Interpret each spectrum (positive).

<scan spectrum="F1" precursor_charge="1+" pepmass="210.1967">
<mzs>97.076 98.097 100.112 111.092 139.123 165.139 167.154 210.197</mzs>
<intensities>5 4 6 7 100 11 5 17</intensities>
<annotation>"C5H9N2+" "" "C6H14N+" "C6H11N2+ (C6H13N lost)" "C8H15N2+ (C4H9N lost)" "C10H17N2+ (C2H7N lost)" "C10H19N2+ (C2H5N lost)" "precursor"</annotation>
</scan>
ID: Composition C12H24N3+; not identified further. tR 29 s.

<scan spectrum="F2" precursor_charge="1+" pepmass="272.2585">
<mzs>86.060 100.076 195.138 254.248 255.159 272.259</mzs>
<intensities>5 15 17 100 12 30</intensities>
<annotation>"C4H8NO+" "C5H10NO+" "" "C16H32NO+ (H2O lost)" "" "precursor"</annotation>
</scan>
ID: Likely formula C16H33NO2 ([M+H]+, ion C16H34NO2+). tR 502 s.
Ranked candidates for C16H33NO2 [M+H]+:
CCCCCCCCCCCCN1CCOC(O)C1 (in silico) 0.11
something else 0.89

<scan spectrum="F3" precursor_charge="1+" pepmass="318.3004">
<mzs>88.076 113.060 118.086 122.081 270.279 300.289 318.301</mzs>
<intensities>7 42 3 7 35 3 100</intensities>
<annotation>"C4H10NO+" "C6H9O2+" "C5H12NO2+" "C4H12NO3+" "C17H36NO+ (CH4O2 lost)" "C18H38NO2+ (H2O lost)" "precursor"</annotation>
</scan>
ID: Composition C18H40NO3+; not identified further. Likely class: Organonitrogen compounds. tR 559 s.
Ranked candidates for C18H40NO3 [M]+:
CCCCCCCCCCCCCC[N+](O)(CCO)CCO (in silico) 0.15
CCCCCCCCCCCCCC[N+](CO)(CO)CCO (in silico) 0.05
something else 0.80

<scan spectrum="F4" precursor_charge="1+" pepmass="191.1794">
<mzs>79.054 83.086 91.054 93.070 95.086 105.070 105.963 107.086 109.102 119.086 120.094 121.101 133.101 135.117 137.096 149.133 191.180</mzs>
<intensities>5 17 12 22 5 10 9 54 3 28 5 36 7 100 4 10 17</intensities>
<annotation>"C6H7+" "C6H11+" "C7H7+" "C7H9+ (C7H14 lost)" "C7H11+ (C7H12 lost)" "C8H9+ (C6H14 lost)" "" "C8H11+ (C6H12 lost)" "" "C9H11+ (C5H12 lost)" "" "C9H13+ (C5H10 lost)" "C10H13+ (C4H10 lost)" "C10H15+ (C4H8 lost)" "" "C11H17+ (C3H6 lost)" "precursor"</annotation>
</scan>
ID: Composition C14H23+; not identified further. tR 571 s.

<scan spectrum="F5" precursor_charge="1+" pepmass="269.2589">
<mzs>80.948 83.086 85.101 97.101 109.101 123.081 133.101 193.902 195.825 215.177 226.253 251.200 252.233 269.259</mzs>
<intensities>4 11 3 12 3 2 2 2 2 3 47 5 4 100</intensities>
<annotation>"" "C6H11+" "C6H13+" "C7H13+" "C8H13+" "C8H11O+" "C10H13+" "" "" "" "C15H32N+ (HNCO lost)" "" "C16H30NO+ (NH3 lost)" "precursor"</annotation>
</scan>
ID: Composition C16H33N2O+; not identified further. tR 578 s.
Ranked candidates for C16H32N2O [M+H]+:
CCCCCCC=CCCCCCCCNC(N)=O (in silico) 0.16
O=C1NCCCCCCCCCCCCCCCN1 (in silico) 0.03
something else 0.81

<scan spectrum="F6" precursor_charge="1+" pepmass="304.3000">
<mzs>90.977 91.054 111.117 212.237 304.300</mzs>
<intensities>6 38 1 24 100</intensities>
<annotation>"" "C7H7+" "" "C14H30N+ (C7H8 lost)" "precursor"</annotation>
</scan>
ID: [M]+ of C21H38N: Benzododecinium, CCCCCCCCCCCC[N+](C)(C)Cc1ccccc1, or an isomer much like it. Likely class: Benzene and substituted derivatives. tR 582 s.
Ranked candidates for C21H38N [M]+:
Benzododecinium, CCCCCCCCCCCC[N+](C)(C)Cc1ccccc1 0.97
something else 0.03

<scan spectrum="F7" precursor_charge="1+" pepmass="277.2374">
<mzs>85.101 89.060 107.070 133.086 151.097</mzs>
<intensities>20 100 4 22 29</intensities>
<annotation>"C6H13+" "" "" "" "C6H15O4+"</annotation>
</scan>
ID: Composition C15H33O4+; not identified further. Likely class: Organooxygen compounds. tR 592 s.

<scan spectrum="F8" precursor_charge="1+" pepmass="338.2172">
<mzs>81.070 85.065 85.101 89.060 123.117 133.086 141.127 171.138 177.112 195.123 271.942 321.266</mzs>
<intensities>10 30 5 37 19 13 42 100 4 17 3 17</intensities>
<annotation>"C6H9+" "C5H9O+" "C6H13+" "C4H9O2+" "C9H15+" "C6H13O3+" "C9H17O+" "C10H19O2+" "" "C8H19O5+" "" ""</annotation>
</scan>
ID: Likely formula C15H28O7 ([M+NH4]+, ion C15H32NO7+). tR 595 s.

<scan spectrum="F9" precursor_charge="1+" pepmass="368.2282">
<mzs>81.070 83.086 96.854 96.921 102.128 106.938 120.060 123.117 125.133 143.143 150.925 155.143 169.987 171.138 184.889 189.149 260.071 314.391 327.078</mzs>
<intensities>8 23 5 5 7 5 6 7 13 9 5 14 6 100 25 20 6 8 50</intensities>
<annotation>"C6H9+" "C6H11+" "" "" "" "" "" "C9H15+" "C9H17+" "C9H19O+" "" "C10H19O+" "" "C10H19O2+" "" "C10H21O3+" "" "" ""</annotation>
</scan>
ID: Likely formula C16H30O8 ([M+NH4]+, ion C16H34NO8+). tR 608 s.

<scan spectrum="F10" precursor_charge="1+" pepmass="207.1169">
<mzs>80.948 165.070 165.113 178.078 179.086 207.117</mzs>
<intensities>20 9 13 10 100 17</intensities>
<annotation>"" "C13H9+ (C3H6 lost)" "" "C14H10+•" "C14H11+ (C2H4 lost)" "precursor"</annotation>
</scan>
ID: Composition C16H15+; not identified further. tR 611 s.

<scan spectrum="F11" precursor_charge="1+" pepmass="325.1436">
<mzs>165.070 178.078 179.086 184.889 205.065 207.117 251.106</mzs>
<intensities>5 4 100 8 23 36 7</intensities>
<annotation>"C13H9+" "" "C14H11+" "" "C15H9O+" "C16H15+" "C17H15O2+ (C3H6O2 lost)"</annotation>
</scan>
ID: Likely formula C20H20O4 ([M+H]+, ion C20H21O4+). tR 612 s.
Ranked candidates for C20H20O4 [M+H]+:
ethyl 9-(2-ethoxy-2-oxoethyl)fluorene-9-carboxylate, CCOC(=O)CC1(C(=O)OCC)c2ccccc2-c2ccccc21 0.30
CCOC(=O)C1(C(=O)OCC)Cc2ccccc2-c2ccccc21 (in silico) 0.08
diethyl 2-(9H-fluoren-9-yl)propanedioate, CCOC(=O)C(C(=O)OCC)C1c2ccccc2-c2ccccc21 0.07
something else 0.55

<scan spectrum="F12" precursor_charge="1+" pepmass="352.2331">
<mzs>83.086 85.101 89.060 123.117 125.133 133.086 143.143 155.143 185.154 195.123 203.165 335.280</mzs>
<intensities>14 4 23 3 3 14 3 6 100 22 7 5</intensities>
<annotation>"C6H11+" "" "C4H9O2+" "" "" "C6H13O3+" "" "C10H19O+" "C11H21O2+" "C8H19O5+" "C11H23O3+" ""</annotation>
</scan>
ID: Likely formula C16H30O7 ([M+NH4]+, ion C16H34NO7+). tR 612 s.

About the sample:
Mass spectrometer: Q Exactive
Study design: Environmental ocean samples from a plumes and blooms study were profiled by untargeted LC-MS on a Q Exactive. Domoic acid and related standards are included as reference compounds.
Run type: blank
Method: Q Exactive LC-MS
Title: 220420 PlumesBlooms EnvMetabOrbi
